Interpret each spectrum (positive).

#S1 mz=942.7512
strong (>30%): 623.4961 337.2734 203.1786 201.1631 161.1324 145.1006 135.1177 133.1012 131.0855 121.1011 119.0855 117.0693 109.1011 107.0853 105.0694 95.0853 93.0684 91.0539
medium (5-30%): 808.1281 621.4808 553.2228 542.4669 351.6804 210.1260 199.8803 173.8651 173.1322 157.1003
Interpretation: Likely formula C61H96O6 ([M+NH4]+, ion C61H100NO6+). Class: Glycerolipids. Elutes at 1555 s.
Peak assignments: 91.0539 C7H7+; 95.0853 C7H11+; 105.0694 C8H9+; 107.0853 C8H11+; 109.1011 C8H13+; 117.0693 C9H9+; 119.0855 C9H11+; 121.1011 C9H13+; 131.0855 C10H11+; 133.1012 C10H13+; 135.1177 C10H15+; 145.1006 C11H13+; 157.1003 C12H13+; 161.1324 C12H17+; 173.1322 C13H17+; 201.1631 C15H21+; 203.1786 C15H23+; 337.2734 C21H37O3+

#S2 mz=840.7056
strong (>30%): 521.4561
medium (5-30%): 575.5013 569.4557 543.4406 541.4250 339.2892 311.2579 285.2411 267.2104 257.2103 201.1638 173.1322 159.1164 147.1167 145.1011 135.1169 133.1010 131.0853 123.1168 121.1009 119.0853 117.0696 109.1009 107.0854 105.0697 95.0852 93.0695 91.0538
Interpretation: Likely formula C53H90O6 ([M+NH4]+, ion C53H94NO6+). Elutes at 1558 s.
Peak assignments: 91.0538 C7H7+; 93.0695 C7H9+; 95.0852 C7H11+; 105.0697 C8H9+; 107.0854 C8H11+; 109.1009 C8H13+; 117.0696 C9H9+; 119.0853 C9H11+; 121.1009 C9H13+; 123.1168 C9H15+; 131.0853 C10H11+; 133.1010 C10H13+; 135.1169 C10H15+; 145.1011 C11H13+; 147.1167 C11H15+; 159.1164 C12H15+; 173.1322 C13H17+; 201.1638 C15H21+; 257.2103 C15H29O3+; 267.2104 C20H27+; 311.2579 C19H35O3+; 339.2892 C21H39O3+; 521.4561 C33H61O4+; 541.4250 C35H57O4+; 543.4406 C35H59O4+; 569.4557 C37H61O4+; 575.5013 C37H67O4+

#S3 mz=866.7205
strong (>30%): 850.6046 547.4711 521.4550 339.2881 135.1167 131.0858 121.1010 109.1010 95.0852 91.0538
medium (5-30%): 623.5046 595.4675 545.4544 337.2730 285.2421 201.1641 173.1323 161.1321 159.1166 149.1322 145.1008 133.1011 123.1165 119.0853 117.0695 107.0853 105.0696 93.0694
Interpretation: Ion formula probably C55H96NO6+. Elutes at 1567 s.
Peak assignments: 91.0538 C7H7+; 93.0694 C7H9+; 95.0852 C7H11+; 105.0696 C8H9+; 107.0853 C8H11+; 109.1010 C8H13+; 117.0695 C9H9+; 119.0853 C9H11+; 121.1010 C9H13+; 123.1165 C9H15+; 131.0858 C10H11+; 133.1011 C10H13+; 135.1167 C10H15+; 145.1008 C11H13+; 149.1322 C11H17+; 159.1166 C12H15+; 161.1321 C12H17+; 173.1323 C13H17+; 201.1641 C15H21+; 285.2421 C17H33O3+; 337.2730 C21H37O3+; 339.2881 C21H39O3+; 521.4550 C33H61O4+; 545.4544 C35H61O4+; 547.4711 C35H63O4+; 623.5046 C41H67O4+

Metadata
Species: Homo sapiens
Method: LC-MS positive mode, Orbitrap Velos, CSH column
Extract: modified Folch chloroform/methanol
Material: plasma
Title: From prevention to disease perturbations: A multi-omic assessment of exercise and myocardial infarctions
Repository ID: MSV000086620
